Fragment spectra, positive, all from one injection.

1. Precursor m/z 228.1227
69.070:44 <C5H9+> | 114.055:281 <C5H8NO2+> | 126.055:177 <C6H8NO2+> | 140.071:41 <C7H10NO2+ loss of C4H8O2> | 182.118:1000 <C10H16NO2+ loss of CH2O2> | 183.121:139
Call: Likely formula C11H17NO4 ([M+H]+, ion C11H18NO4+). Class: Carboxylic acids and derivatives. RT 2.8 min.
Candidates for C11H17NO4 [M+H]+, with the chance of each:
2-(2,6-dioxopiperidin-1-yl)-4-methylpentanoic acid, CC(C)CC(C(=O)O)N1C(=O)CCCC1=O (0.15)
2-(2,6-dioxopiperidin-1-yl)-3-methylpentanoic acid, CCC(C)C(C(=O)O)N1C(=O)CCCC1=O (0.14)
2-(2,6-dioxopiperidin-1-yl)hexanoic acid, CCCCC(C(=O)O)N1C(=O)CCCC1=O (0.08)
not listed (0.63)

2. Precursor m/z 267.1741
59.050:91 <C3H7O+> | 69.071:39 <C5H9+> | 81.070:77 <C6H9+> | 83.086:28 <C6H11+> | 95.085:102 <C7H11+> | 105.070:34 <C8H9+> | 117.071:29 | 119.087:45 | 131.086:48 <C10H11+> | 133.101:94 <C10H13+> | 137.060:64 | 143.085:280 <C11H11+> | 145.101:87 <C11H13+> | 155.087:45 | 159.117:31 <C12H15+> | 161.096:86 <C11H13O+> | 167.088:60 | 169.103:53 | 173.096:292 <C12H13O+ loss of C7H10> | 181.104:45 | 183.117:31 <C14H15+ loss of C5H8O> | 185.099:42 | 187.112:151 <C13H15O+ loss of C6H8> | 195.117:46 <C15H15+ loss of C4H8O> | 197.096:102 <C14H13O+ loss of C5H10> | 199.112:87 <C14H15O+ loss of C5H8> | 207.119:39 | 209.133:200 <C16H17+ loss of C3H6O> | 210.142:77 <C16H18+•> | 211.115:180 | 212.118:41 | 225.128:80 <C16H17O+ loss of C3H6> | 238.171:54 <C18H22+•> | 245.069:30 | 249.164:56 <C19H21+ loss of H2O> | 267.174:1000 <precursor>
Call: The ion is C19H23O+. RT 2.8 min.

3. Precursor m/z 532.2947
70.065:207 <C4H8N+> | 72.081:155 <C4H10N+> | 84.081:73 <C5H10N+> | 86.096:346 <C5H12N+> | 93.071:69 <C7H9+> | 95.086:81 <C7H11+> | 102.091:158 <C5H12NO+> | 107.085:84 <C8H11+> | 109.102:63 | 113.001:66 | 120.081:93 <C8H10N+> | 121.102:65 | 126.022:1000 <C2H8NO3S+> | 145.103:70 | 157.101:83 <C12H13+> | 159.117:99 <C12H15+> | 171.118:68 | 173.134:62 | 183.117:73 <C14H15+> | 197.133:78 <C15H17+> | 208.064:452 <C7H14NO4S+> | 209.133:102 <C16H17+> | 211.148:122 <C16H19+> | 225.167:98 <C14H25S+> | 227.147:81 <C13H23OS+> | 229.161:63 <C13H25OS+> | 253.158:78 <C18H21O+> | 317.226:195 <C24H29+> | 335.236:644 <C24H31O+> | 336.240:175 | 353.247:226 <C24H33O2+> | 354.258:66 | 460.251:289 <C26H38NO4S+ loss of H8O4> | 461.256:79 | 478.262:280 <C26H40NO5S+ loss of 3 H2O> | 479.265:113
Call: The ion is C26H46NO8S+. Class: Steroids and steroid derivatives. RT 2.9 min.

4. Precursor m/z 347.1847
59.049:205 <C3H7O+> | 81.070:79 <C6H9+> | 93.070:58 <C7H9+> | 95.085:119 <C7H11+> | 105.070:59 <C8H9+> | 107.085:86 <C8H11+> | 119.086:74 <C9H11+> | 131.085:60 <C10H11+> | 145.101:66 <C11H13+> | 147.080:85 <C10H11O+> | 157.101:60 <C12H13+> | 159.117:69 <C12H15+> | 161.096:74 <C11H13O+> | 183.117:58 <C14H15+> | 203.107:261 <C13H15O2+> | 209.133:119 <C16H17+> | 225.127:391 <C16H17O+> | 225.162:108 | 226.130:85 | 243.174:134 <C17H23O+> | 249.164:61 <C19H21+ loss of CH6O5> | 265.158:147 <C19H21O+ loss of CH6O4> | 267.174:184 <C19H23O+ loss of CH4O4> | 283.168:1000 <C19H23O2+ loss of CH2O2 + H2O> | 284.172:259 | 285.184:119 <C19H25O2+ loss of CH2O3> | 289.179:307 <C18H25O3+ loss of C2H2O2> | 295.169:120 | 301.179:91 <C19H25O3+ loss of CH2O2> | 303.195:70 <C19H27O3+ loss of CO2> | 311.163:125 <C20H23O3+ loss of 2 H2O> | 313.179:307 | 329.174:694 <C20H25O4+ loss of H2O> | 330.177:184 | 331.190:210 | 347.185:154 <precursor>
Call: The ion is C20H27O5+. RT 2.9 min.

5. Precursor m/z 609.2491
70.065:55 <C4H8N+> | 86.096:64 <C5H12N+> | 119.086:64 <C9H11+> | 126.022:268 <C2H8NO3S+> | 199.151:43 <C12H23S+> | 209.132:1000 | 210.136:194 | 227.143:81 <C16H19O+> | 315.210:88 | 333.220:290 | 334.224:81 | 351.231:285 | 352.235:74 | 458.235:58 | 476.246:379 | 477.249:143 | 494.257:235 <C23H44NO6S2+> | 495.260:72 | 512.267:234 <C26H42NO7S+ loss of H3NO3S> | 513.272:87
Call: Likely formula C26H41NO10S2 ([M+NH4]+, ion C26H45N2O10S2+). Class: Steroids and steroid derivatives. RT 2.9 min.

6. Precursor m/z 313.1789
59.049:47 <C3H7O+> | 83.086:53 <C6H11+> | 93.070:49 <C7H9+> | 105.070:75 <C8H9+> | 107.085:51 <C8H11+> | 117.070:50 <C9H9+> | 119.086:167 <C9H11+> | 126.091:129 | 131.086:76 <C10H11+> | 143.086:49 <C11H11+> | 145.101:99 <C11H13+> | 157.101:87 <C12H13+> | 159.117:119 <C12H15+> | 171.117:50 <C13H15+> | 173.096:43 <C12H13O+> | 181.101:44 <C14H13+> | 183.117:47 <C14H15+> | 193.101:41 <C15H13+> | 195.117:83 <C15H15+> | 207.117:100 <C16H15+> | 209.132:158 <C16H17+> | 219.116:62 <C17H15+ loss of C3H10O3> | 221.132:41 <C17H17+ loss of C3H8O3> | 234.140:151 <C18H18+•> | 235.146:52 | 249.163:303 <C19H21+ loss of CH2O2 + H2O> | 250.167:80 | 251.180:60 <C19H23+ loss of CH2O3> | 252.150:203 <C18H20O+•> | 253.154:49 | 267.174:175 <C19H23O+ loss of CH2O2> | 268.177:41 | 280.145:99 <C19H20O2+•> | 295.168:135 <C20H23O2+ loss of H2O> | 297.220:130 | 313.179:1000 <precursor>
Call: The ion is C20H25O3+. RT 2.9 min.

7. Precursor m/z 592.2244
119.086:61 <C9H11+> | 126.022:250 <C2H8NO3S+> | 199.148:49 <C15H19+> | 209.132:1000 <C16H17+> | 210.136:182 | 227.143:78 <C16H19O+> | 315.210:79 <C24H27+> | 333.220:246 <C24H29O+> | 334.224:71 | 343.165:53 | 351.231:205 <C24H31O2+> | 352.234:57 | 458.236:44 | 476.246:201 | 477.250:74
Call: The ion is C26H42NO10S2+. Class: Steroids and steroid derivatives. RT 2.9 min.

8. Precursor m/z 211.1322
55.018:86 <C3H3O+> | 55.055:62 <C4H7+> | 67.054:199 <C5H7+> | 69.070:121 <C5H9+> | 79.054:118 <C6H7+> | 81.070:570 <C6H9+> | 83.049:65 <C5H7O+> | 83.086:104 <C6H11+> | 85.065:41 <C5H9O+> | 91.054:270 <C7H7+> | 93.070:107 <C7H9+> | 95.049:64 <C6H7O+> | 95.085:84 <C7H11+> | 97.065:148 <C6H9O+> | 105.070:350 <C8H9+> | 107.085:129 <C8H11+> | 109.065:99 <C7H9O+> | 113.060:43 <C6H9O2+ loss of C6H10O> | 119.086:375 <C9H11+ loss of C3H8O3> | 120.089:52 | 121.101:238 <C9H13+ loss of C3H6O3> | 123.117:314 <C9H15+ loss of C3H4O3> | 126.091:66 | 129.070:83 <C10H9+ loss of C2H10O3> | 131.086:53 <C10H11+ loss of C2H8O3> | 133.101:126 <C10H13+ loss of C2H6O3> | 147.117:1000 <C11H15+ loss of CH2O2 + H2O> | 148.120:154 | 149.096:57 <C10H13O+ loss of C2H6O2> | 157.101:304 <C12H13+ loss of 3 H2O> | 158.104:49 | 165.127:245 <C11H17O+ loss of CH2O2> | 175.112:248 <C12H15O+ loss of 2 H2O> | 193.122:57 <C12H17O2+ loss of H2O>
Call: The ion is C12H19O3+. May be an in-source fragment. RT 2.9 min.

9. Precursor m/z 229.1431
67.054:71 <C5H7+> | 69.070:50 <C5H9+> | 81.070:210 <C6H9+> | 91.054:113 <C7H7+> | 93.070:42 <C7H9+> | 97.065:60 <C6H9O+> | 105.070:163 <C8H9+> | 107.086:68 <C8H11+> | 109.065:45 <C7H9O+> | 119.086:151 <C9H11+> | 121.101:126 <C9H13+> | 123.117:213 <C9H15+> | 133.101:61 <C10H13+ loss of C2H8O4> | 147.117:1000 <C11H15+ loss of CH6O4> | 148.120:150 | 157.101:169 <C12H13+ loss of H8O4> | 165.127:429 <C11H17O+ loss of CH2O2 + H2O> | 166.131:73 | 175.112:229 <C12H15O+ loss of 3 H2O> | 193.123:101 <C12H17O2+ loss of 2 H2O> | 211.132:50 <C12H19O3+ loss of H2O> | 229.143:933 <precursor>
Call: The ion is C12H21O4+. RT 2.9 min.

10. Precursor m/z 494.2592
70.065:100 <C4H8N+> | 86.096:88 <C5H12N+> | 95.085:74 <C7H11+> | 107.085:54 <C8H11+> | 119.085:125 <C9H11+> | 123.080:65 <C8H11O+> | 126.022:881 <C2H8NO3S+> | 145.101:54 <C11H13+> | 157.101:78 <C12H13+> | 159.116:60 <C12H15+> | 171.116:56 <C13H15+> | 173.096:57 <C12H13O+> | 183.117:78 <C14H15+> | 185.132:55 <C14H17+> | 197.132:80 <C15H17+> | 199.148:80 <C15H19+> | 208.064:188 <C7H14NO4S+> | 209.132:1000 <C16H17+> | 210.136:157 | 211.149:63 <C16H19+> | 215.143:72 <C15H19O+> | 225.164:57 <C17H21+> | 227.142:110 <C16H19O+> | 229.159:99 <C16H21O+> | 243.173:76 <C17H23O+> | 315.210:84 <C24H27+> | 333.220:265 <C24H29O+> | 334.224:71 | 335.236:197 <C24H31O+> | 351.231:203 <C24H31O2+> | 352.233:54 | 353.247:216 <C24H33O2+> | 368.257:59 | 460.251:67 | 476.248:136 <C26H38NO5S+ loss of H2O> | 478.262:242
Call: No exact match. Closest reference: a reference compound, CC(CCC(=O)NCCS(=O)(=O)O)C1CCC2C3C=CC4CC(=O)CCC4(C)C3CC(O)C12C ([M+H]+ 496.2727), shifted by -2.0157 (-H2). That gives C26H39NO6S ([M+H]+). The link is tentative. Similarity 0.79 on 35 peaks. Possibly an in-source product of scan 5. RT 2.9 min.

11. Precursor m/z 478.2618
72.081:68 <C4H10N+> | 81.070:58 <C6H9+> | 86.096:149 <C5H12N+> | 95.085:74 <C7H11+> | 107.086:57 <C8H11+> | 109.101:59 <C8H13+> | 119.086:90 <C9H11+> | 126.022:1000 <C2H8NO3S+> | 133.101:81 <C10H13+> | 145.101:72 <C11H13+> | 147.117:70 <C11H15+> | 157.101:72 <C12H13+> | 159.117:106 <C12H15+> | 173.132:80 <C13H17+> | 185.132:85 <C14H17+> | 197.133:62 <C15H17+> | 199.148:77 <C15H19+> | 208.064:272 <C7H14NO4S+> | 209.133:76 <C16H17+> | 211.148:73 <C16H19+> | 213.163:82 <C16H21+> | 215.143:63 <C15H19O+> | 225.164:63 <C17H21+> | 227.143:58 <C16H19O+> | 229.158:122 <C16H21O+> | 243.174:102 <C17H23O+> | 317.226:64 <C24H29+> | 319.242:67 <C24H31+> | 335.236:236 <C24H31O+> | 336.239:68 | 337.251:144 <C24H33O+> | 353.247:220 <C24H33O2+> | 354.251:59 | 460.251:62 <C26H38NO4S+ loss of H2O> | 462.267:161 | 478.261:208 <precursor>
Call: The ion is C26H40NO5S+. May be an in-source fragment. RT 2.9 min.

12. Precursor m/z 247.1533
67.055:48 <C5H7+> | 69.070:44 <C5H9+> | 81.070:175 <C6H9+> | 91.054:83 <C7H7+> | 97.065:50 <C6H9O+> | 105.070:115 <C8H9+> | 107.085:58 <C8H11+> | 119.086:123 <C9H11+> | 121.101:89 <C9H13+> | 123.117:137 <C9H15+> | 124.087:42 | 133.101:46 <C10H13+> | 147.117:783 <C11H15+> | 148.120:108 | 157.101:140 <C12H13+ loss of H10O5> | 165.127:350 <C11H17O+ loss of CH6O4> | 166.131:58 | 175.112:214 <C12H15O+ loss of H8O4> | 193.122:135 <C12H17O2+ loss of 3 H2O> | 211.132:80 <C12H19O3+ loss of 2 H2O> | 229.143:1000 <C12H21O4+ loss of H2O> | 230.146:157
Call: Likely formula C12H22O5 ([M+H]+, ion C12H23O5+). RT 2.9 min.
Candidates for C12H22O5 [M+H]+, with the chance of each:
3-hydroxydodecanedioic acid, O=C(O)CCCCCCCCC(O)CC(=O)O (0.43)
6-hydroxydodecanedioic acid, O=C(O)CCCCCC(O)CCCCC(=O)O (0.08)
5-hydroxydodecanedioic acid, O=C(O)CCCCCCC(O)CCCC(=O)O (0.05)
not listed (0.44)

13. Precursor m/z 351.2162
81.070:429 <C6H9+> | 86.096:213 | 91.054:219 <C7H7+> | 93.070:211 <C7H9+> | 95.085:363 <C7H11+> | 105.070:240 <C8H9+> | 107.085:356 <C8H11+> | 109.101:198 <C8H13+> | 119.086:222 <C9H11+> | 121.101:190 <C9H13+> | 131.086:202 <C10H11+> | 133.101:309 <C10H13+> | 135.118:189 | 145.101:305 <C11H13+> | 147.117:181 <C11H15+> | 157.101:221 <C12H13+> | 159.116:254 <C12H15+> | 171.117:175 <C13H15+> | 173.133:157 <C13H17+> | 185.133:187 <C14H17+> | 196.097:338 | 209.134:171 | 211.148:180 | 215.180:218 <C16H23+> | 233.117:170 <C14H17O3+> | 251.179:365 <C19H23+> | 257.190:169 <C18H25O+ loss of C2H6O4> | 269.189:638 <C19H25O+ loss of CH6O4> | 270.192:163 | 287.204:430 | 297.184:685 <C20H25O2+ loss of 3 H2O> | 298.187:158 | 305.208:187 | 315.194:1000 <C20H27O3+ loss of 2 H2O> | 316.198:244 | 333.205:333 <C20H29O4+ loss of H2O>
Call: Formula only (level 4): C20H30O5, [M+H]+. RT 2.9 min.

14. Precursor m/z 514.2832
70.065:85 <C4H8N+> | 85.065:65 <C5H9O+> | 86.096:120 <C5H12N+> | 95.086:89 <C7H11+> | 119.086:59 <C9H11+> | 121.101:70 <C9H13+> | 126.022:1000 <C2H8NO3S+> | 145.101:66 <C11H13+> | 157.101:108 <C12H13+> | 159.117:84 <C12H15+> | 169.101:58 <C13H13+> | 183.117:98 <C14H15+> | 185.133:100 <C14H17+> | 197.132:81 <C15H17+> | 199.148:156 <C15H19+> | 208.064:348 <C7H14NO4S+> | 209.133:194 <C16H17+> | 210.139:66 | 211.148:87 <C16H19+> | 223.151:75 <C14H23S+> | 225.164:94 <C17H21+> | 227.143:271 <C16H19O+> | 229.161:91 <C13H25OS+> | 235.148:223 <C18H19+> | 253.158:197 <C18H21O+> | 317.225:288 <C24H29+> | 318.229:88 | 335.236:940 <C24H31O+> | 336.239:260 | 353.247:239 <C24H33O2+> | 354.250:78 | 460.251:324 <C26H38NO4S+ loss of 3 H2O> | 461.254:103 | 478.262:378 <C26H40NO5S+ loss of 2 H2O> | 479.265:153 | 496.271:60 <C26H42NO6S+ loss of H2O>
Call: The ion is C26H44NO7S+. RT 3.0 min.

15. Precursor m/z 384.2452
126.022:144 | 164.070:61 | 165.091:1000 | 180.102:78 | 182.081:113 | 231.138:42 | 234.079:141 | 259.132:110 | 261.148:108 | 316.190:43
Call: No confident match or formula. RT 3.0 min.

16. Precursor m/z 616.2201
70.065:49 <C4H8N+> | 86.096:49 <C5H12N+> | 148.004:1000 | 375.230:54 | 393.240:475 | 394.243:141 | 411.250:559 <C24H36NaO4+> | 412.254:171 | 500.243:58 | 518.255:143 <C26H41NNaO6S+ loss of H2O4S> | 519.256:46 | 536.266:556 <C26H43NNaO7S+ loss of SO3> | 537.269:190 | 538.269:41
Call: Likely formula C26H43NO10S2 ([M+Na]+, ion C26H43NNaO10S2+). Class: Steroids and steroid derivatives. RT 3.0 min.
Candidates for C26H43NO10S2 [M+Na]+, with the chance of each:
CC(CCC(=O)NCCS(=O)(=O)O)C1CCC2C3C(=O)CC4CC(OS(=O)(=O)O)CCC4(C)C3CC(O)C12C (in silico) (0.07)
CC(CCC(=O)NCCS(=O)(=O)O)C1CCC2C3C(OS(=O)(=O)O)CC4CC(=O)CCC4(C)C3CC(O)C12C (in silico) (0.04)
not listed (0.89)

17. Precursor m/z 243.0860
56.966:7 | 69.071:7 | 70.029:8 | 81.071:8 | 86.097:18 | 91.055:14 | 93.071:8 | 95.086:14 | 107.050:7 | 119.087:7 | 121.066:6 | 133.102:6 | 161.098:12 | 170.098:23 | 172.087:148 <C10H10N3+ loss of C2HNO2> | 173.093:20 | 174.104:11 | 179.108:8 | 197.133:7 | 198.070:21 | 198.091:65 | 199.150:7 | 200.082:29 <C11H10N3O+ loss of HNCO> | 211.082:7 | 216.077:158 <C11H10N3O2+ loss of HCN> | 217.083:18 <C11H11N3O2+•> | 243.087:1000 <precursor>
Call: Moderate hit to lumichrome, c12cc(C)c(C)cc1nc1[nH]c(=O)[nH]c(=O)c1n2; C12H10N4O2 as [M+H]+. The formula is firmer than the structure. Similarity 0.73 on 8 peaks. RT 3.0 min.

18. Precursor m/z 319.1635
124.076:54 <C7H10NO+> | 126.022:43 | 148.076:958 <C9H10NO+> | 149.079:102 | 166.086:1000 <C9H12NO2+> | 167.090:113 | 176.071:42 <C10H10NO2+> | 194.081:554 <C10H12NO3+> | 195.085:68 | 231.149:44 <C14H19N2O+ loss of C3H4O3> | 273.159:271 <C16H21N2O2+ loss of CH2O2> | 274.163:55 | 301.153:154 <C17H21N2O3+ loss of H2O>
Call: Likely formula C17H22N2O4 ([M+H]+, ion C17H23N2O4+). RT 3.0 min.

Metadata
Species: Mus musculus
Instrument: Q-Exactive
Preparation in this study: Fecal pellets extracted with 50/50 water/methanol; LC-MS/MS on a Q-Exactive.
Medium: high-fat diet
Extract: 50/50 water/methanol
Material: feces
Setting: In chamber
Time: collection 6
Genotype: LDLR knockout
Treatment: intermittent hypoxia (IHH)
Dose: 4 weeks
Cage: 10
Latitude and longitude as deposited: 32.84 N, 117.26 W
Data set: Mouse Fecal Metabolites
MassIVE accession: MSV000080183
